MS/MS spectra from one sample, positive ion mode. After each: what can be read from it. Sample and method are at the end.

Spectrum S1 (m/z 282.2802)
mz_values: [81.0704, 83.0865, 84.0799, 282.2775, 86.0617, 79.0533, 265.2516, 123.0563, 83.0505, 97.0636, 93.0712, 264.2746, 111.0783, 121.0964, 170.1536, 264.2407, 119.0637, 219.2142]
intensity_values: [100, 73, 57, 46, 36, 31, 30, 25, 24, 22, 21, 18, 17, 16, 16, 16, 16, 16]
ion: ["C6H9+", "C6H11+", "C5H10N+", "precursor", "C4H8NO+", "C6H7+", "C18H33O+ (loss of NH3)", null, "C5H7O+", "C6H9O+", "C7H9+", null, null, null, "C10H20NO+", null, null, null]
Interpretation: The ion is C18H36NO+. Confidence 0.97. Eluted at 345 s.

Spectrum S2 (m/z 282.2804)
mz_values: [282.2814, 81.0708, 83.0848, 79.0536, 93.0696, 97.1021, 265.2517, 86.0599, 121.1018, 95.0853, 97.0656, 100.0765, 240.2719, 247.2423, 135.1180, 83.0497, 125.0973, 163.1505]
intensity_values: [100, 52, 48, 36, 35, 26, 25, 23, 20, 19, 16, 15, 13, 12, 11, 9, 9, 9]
ion: ["precursor", "C6H9+", "C6H11+", "C6H7+", "C7H9+", "C7H13+", "C18H33O+ (loss of NH3)", "C4H8NO+", "C9H13+", "C7H11+", null, "C5H10NO+", null, "C18H31+ (loss of H2O + NH3)", "C10H15+", null, "C8H13O+", null]
Interpretation: [M+H]+ of C18H35NO. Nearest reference: FA 18:1 amide; the fit is partial. Eluted at 302 s.

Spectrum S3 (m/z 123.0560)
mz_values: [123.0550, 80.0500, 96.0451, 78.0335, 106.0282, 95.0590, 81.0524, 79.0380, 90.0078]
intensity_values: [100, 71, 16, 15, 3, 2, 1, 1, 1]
ion: ["precursor", "C5H6N+ (loss of HNCO)", "C5H6NO+ (loss of HCN)", "C5H4N+ (loss of CH3NO)", "C6H4NO+ (loss of NH3)", null, null, null, null]
Interpretation: [M+H]+ of C6H6N2O: Nicotinamide, NC(=O)c1cccnc1. Confidence 0.91. Eluted at 335 s.
Ranked candidates for C6H6N2O [M+H]+: Nicotinamide, NC(=O)c1cccnc1 (0.91) | none of these (0.09)

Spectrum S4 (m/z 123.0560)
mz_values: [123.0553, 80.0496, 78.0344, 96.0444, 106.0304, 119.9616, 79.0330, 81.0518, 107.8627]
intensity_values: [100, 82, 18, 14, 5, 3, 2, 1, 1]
ion: ["precursor", "C5H6N+ (loss of HNCO)", "C5H4N+ (loss of CH3NO)", "C5H6NO+ (loss of HCN)", "C6H4NO+ (loss of NH3)", null, null, null, null]
Interpretation: The ion is C6H7N2O+. Class: Pyridines and derivatives. Confidence 1.00. Eluted at 264 s.

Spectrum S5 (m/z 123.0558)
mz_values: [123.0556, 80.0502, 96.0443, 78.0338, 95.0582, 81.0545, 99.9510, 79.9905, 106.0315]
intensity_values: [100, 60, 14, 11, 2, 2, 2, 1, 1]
ion: ["precursor", "C5H6N+ (loss of HNCO)", "C5H6NO+ (loss of HCN)", "C5H4N+ (loss of CH3NO)", null, null, null, null, null]
Interpretation: [M+H]+ of C6H6N2O: Nicotinamide, NC(=O)c1cccnc1. Confidence 0.90. Eluted at 355 s.
Ranked candidates for C6H6N2O [M+H]+: Nicotinamide, NC(=O)c1cccnc1 (0.90) | none of these (0.10)

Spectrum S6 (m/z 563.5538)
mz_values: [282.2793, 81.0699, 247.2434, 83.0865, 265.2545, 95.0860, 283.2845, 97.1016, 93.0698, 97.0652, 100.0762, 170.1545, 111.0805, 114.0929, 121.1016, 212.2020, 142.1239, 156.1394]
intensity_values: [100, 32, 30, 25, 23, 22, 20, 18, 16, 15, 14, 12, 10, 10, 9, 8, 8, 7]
ion: ["C18H36NO+", "C6H9+", "C18H31+", "C6H11+", "C18H33O+", "C7H11+", null, "C7H13+", "C7H9+", "C6H9O+", "C5H10NO+", "C10H20NO+", "C7H11O+", "C6H12NO+", "C9H13+", "C13H26NO+", "C8H16NO+", "C9H18NO+"]
Interpretation: The ion is C36H71N2O2+. Class: Fatty Acyls. Confidence 1.00. Eluted at 292 s.

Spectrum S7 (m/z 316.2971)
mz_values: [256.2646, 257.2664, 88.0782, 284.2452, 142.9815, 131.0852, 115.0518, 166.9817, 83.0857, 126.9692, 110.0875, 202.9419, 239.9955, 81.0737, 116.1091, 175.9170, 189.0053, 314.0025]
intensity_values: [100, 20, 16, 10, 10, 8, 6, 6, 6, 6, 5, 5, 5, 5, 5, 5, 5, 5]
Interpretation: No confident match or formula. Eluted at 285 s.

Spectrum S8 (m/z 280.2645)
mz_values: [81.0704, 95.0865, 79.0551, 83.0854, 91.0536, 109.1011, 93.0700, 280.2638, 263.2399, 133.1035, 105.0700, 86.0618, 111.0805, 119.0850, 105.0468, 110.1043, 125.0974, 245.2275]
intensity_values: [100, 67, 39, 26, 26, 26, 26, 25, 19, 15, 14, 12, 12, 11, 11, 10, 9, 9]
ion: ["C6H9+", "C7H11+", "C6H7+", "C6H11+", "C7H7+", "C8H13+", "C7H9+", "precursor", "C18H31O+ (loss of NH3)", null, "C8H9+", null, "C7H11O+", "C9H11+", null, null, "C8H13O+", "C18H29+ (loss of H2O + NH3)"]
Interpretation: The ion is C18H34NO+. Confidence 0.99. Eluted at 271 s.

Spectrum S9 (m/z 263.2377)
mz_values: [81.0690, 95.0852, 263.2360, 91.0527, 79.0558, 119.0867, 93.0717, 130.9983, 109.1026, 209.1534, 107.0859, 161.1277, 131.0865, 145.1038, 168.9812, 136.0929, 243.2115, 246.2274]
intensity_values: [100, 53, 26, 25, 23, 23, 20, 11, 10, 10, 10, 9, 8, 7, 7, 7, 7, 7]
ion: ["C6H9+", "C7H11+", "precursor", null, "C6H7+", "C9H11+", null, null, "C8H13+", null, "C8H11+", null, "C10H11+", null, null, null, null, null]
Interpretation: The ion is C18H31O+. Possibly formed in the source. Confidence 0.97. Eluted at 275 s.

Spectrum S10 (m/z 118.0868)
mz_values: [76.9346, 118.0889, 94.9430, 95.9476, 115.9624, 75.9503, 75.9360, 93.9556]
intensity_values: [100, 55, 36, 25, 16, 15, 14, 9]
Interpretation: Unknown. Eluted at 300 s.

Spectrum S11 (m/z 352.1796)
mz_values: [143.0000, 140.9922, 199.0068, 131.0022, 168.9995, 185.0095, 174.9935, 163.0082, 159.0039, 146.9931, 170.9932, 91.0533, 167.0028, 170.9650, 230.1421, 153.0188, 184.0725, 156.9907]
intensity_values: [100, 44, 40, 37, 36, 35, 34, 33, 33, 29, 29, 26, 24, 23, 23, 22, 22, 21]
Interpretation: Unassigned. Eluted at 288 s.

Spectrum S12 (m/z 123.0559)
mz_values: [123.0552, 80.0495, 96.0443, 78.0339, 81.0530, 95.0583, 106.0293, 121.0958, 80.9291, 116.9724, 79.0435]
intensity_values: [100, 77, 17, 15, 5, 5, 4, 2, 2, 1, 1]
ion: ["precursor", "C5H6N+ (loss of HNCO)", "C5H6NO+ (loss of HCN)", "C5H4N+ (loss of CH3NO)", null, null, "C6H4NO+ (loss of NH3)", null, null, null, null]
Interpretation: [M+H]+ of C6H6N2O: Nicotinamide, NC(=O)c1cccnc1. Class: Pyridines and derivatives. Confidence 0.90. Eluted at 266 s.
Ranked candidates for C6H6N2O [M+H]+: Nicotinamide, NC(=O)c1cccnc1 (0.90) | none of these (0.10)

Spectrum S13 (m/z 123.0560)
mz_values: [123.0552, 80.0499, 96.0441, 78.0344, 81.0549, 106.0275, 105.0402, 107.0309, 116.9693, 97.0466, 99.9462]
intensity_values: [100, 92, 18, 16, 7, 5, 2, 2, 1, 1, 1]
ion: ["precursor", "C5H6N+ (loss of HNCO)", "C5H6NO+ (loss of HCN)", "C5H4N+ (loss of CH3NO)", null, "C6H4NO+ (loss of NH3)", null, null, null, null, null]
Interpretation: The ion is C6H7N2O+. Confidence 1.00. Eluted at 265 s.

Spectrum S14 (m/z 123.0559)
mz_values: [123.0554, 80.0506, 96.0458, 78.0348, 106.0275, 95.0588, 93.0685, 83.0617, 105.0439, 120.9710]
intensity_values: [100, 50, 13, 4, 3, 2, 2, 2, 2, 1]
ion: ["precursor", "C5H6N+ (loss of HNCO)", "C5H6NO+ (loss of HCN)", "C5H4N+ (loss of CH3NO)", "C6H4NO+ (loss of NH3)", null, null, null, null, null]
Interpretation: The ion is C6H7N2O+. Class: Pyridines and derivatives. Confidence 1.00. Eluted at 343 s.

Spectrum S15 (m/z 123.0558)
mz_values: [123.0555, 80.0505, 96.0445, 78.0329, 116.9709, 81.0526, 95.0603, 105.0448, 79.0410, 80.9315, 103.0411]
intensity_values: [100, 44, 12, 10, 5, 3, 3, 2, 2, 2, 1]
ion: ["precursor", "C5H6N+ (loss of HNCO)", "C5H6NO+ (loss of HCN)", "C5H4N+ (loss of CH3NO)", null, null, "C5H7N2+ (loss of CO)", "C6H5N2+ (loss of H2O)", null, null, null]
Interpretation: The ion is C6H7N2O+. Confidence 1.00. Eluted at 345 s.

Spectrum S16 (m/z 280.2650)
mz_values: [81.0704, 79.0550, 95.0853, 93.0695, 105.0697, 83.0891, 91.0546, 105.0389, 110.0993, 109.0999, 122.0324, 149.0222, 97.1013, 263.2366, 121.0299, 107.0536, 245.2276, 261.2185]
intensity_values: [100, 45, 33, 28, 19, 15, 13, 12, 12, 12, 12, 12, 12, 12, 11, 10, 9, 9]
ion: ["C6H9+", "C6H7+", "C7H11+", "C7H9+", "C8H9+", null, "C7H7+", null, null, "C8H13+", null, null, "C7H13+", "C18H31O+ (loss of NH3)", null, null, "C18H29+ (loss of H2O + NH3)", null]
Interpretation: The ion is C18H34NO+. Confidence 0.99. Eluted at 270 s.

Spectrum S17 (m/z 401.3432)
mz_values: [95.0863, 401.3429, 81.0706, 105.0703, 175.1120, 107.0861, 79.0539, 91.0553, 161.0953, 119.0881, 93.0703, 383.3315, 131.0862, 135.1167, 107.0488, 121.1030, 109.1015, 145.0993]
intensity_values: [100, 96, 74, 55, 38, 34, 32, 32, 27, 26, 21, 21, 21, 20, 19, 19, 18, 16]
ion: ["C7H11+", "precursor", "C6H9+", "C8H9+", "C12H15O+", "C8H11+", "C6H7+", "C7H7+", "C11H13O+", null, "C7H9+", "C27H43O+ (loss of H2O)", "C10H11+", "C10H15+", "C7H7O+", null, "C8H13+", null]
Interpretation: C27H45O2+; most likely C27H44O2 as [M+H]+. No structure assigned. Class: Steroids and steroid derivatives. Confidence 0.94. Eluted at 321 s.
Ranked candidates for C27H44O2 [M+H]+: 7-Oxocholesterol, CC(C)CCCC(C)C1CCC2C3C(=O)C=C4CC(O)CCC4(C)C3CCC12C (0.33) | alfacalcidol, C=C1C(=CC=C2CCCC3(C)C2CCC3C(C)CCCC(C)C)CC(O)CC1O (0.12) | 5.alpha.Cholest-7-ene-3.beta.ol-6-one, CC(C)CCCC(C)C1CCC2C3=CC(=O)C4CC(O)CCC4(C)C3CCC21C (0.10) | CC(C)CCCC(C)C1CCC2C3CCC4C(O)C(=O)C=CC4(C)C3CCC12C (0.09) | CC(C)CCCC(C)C1CCC2C3CCC4CC(=O)C(=O)CC4(C)C3CCC12C (0.04) | none of these (0.32)

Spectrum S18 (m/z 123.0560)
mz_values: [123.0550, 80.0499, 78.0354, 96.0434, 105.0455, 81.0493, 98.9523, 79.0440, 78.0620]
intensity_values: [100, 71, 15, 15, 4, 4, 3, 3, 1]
ion: ["precursor", "C5H6N+ (loss of HNCO)", "C5H4N+ (loss of CH3NO)", "C5H6NO+ (loss of HCN)", "C6H5N2+ (loss of H2O)", null, null, null, null]
Interpretation: [M+H]+ of C6H6N2O: Nicotinamide, NC(=O)c1cccnc1. Class: Pyridines and derivatives. Confidence 0.90. Eluted at 368 s.
Ranked candidates for C6H6N2O [M+H]+: Nicotinamide, NC(=O)c1cccnc1 (0.90) | none of these (0.10)

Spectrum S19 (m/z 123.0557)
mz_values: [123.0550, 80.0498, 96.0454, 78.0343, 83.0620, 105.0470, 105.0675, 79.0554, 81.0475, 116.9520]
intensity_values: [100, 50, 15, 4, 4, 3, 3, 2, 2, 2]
ion: ["precursor", "C5H6N+ (loss of HNCO)", "C5H6NO+ (loss of HCN)", "C5H4N+ (loss of CH3NO)", null, null, null, null, null, null]
Interpretation: The ion is C6H7N2O+. Class: Pyridines and derivatives. Confidence 1.00. Eluted at 347 s.

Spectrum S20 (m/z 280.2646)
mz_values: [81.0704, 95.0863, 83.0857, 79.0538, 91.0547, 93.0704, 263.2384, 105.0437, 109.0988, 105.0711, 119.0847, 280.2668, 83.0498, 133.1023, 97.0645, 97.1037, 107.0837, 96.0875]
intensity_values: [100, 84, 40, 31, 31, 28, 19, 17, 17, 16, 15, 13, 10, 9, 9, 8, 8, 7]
ion: ["C6H9+", "C7H11+", "C6H11+", "C6H7+", "C7H7+", "C7H9+", "C18H31O+ (loss of NH3)", null, null, "C8H9+", "C9H11+", "precursor", "C5H7O+", "C10H13+", "C6H9O+", null, null, null]
Interpretation: The ion is C18H34NO+. Confidence 0.99. Eluted at 272 s.

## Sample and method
Source: Mus musculus
Mass spectrometer: maXis
Study design: Mice were infected with Leishmania major in the footpad, and infected and uninfected footpad tissue was collected to profile host metabolite changes in cutaneous leishmaniasis. Tissue was extracted with aqueous and organic solvents and analysed by untargeted LC-MS/MS.
Material: footpad tissue
Project: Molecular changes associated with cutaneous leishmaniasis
Keywords: Leishmania major, cutaneous leishmaniasis, footpads, cell culture, parasite
Repository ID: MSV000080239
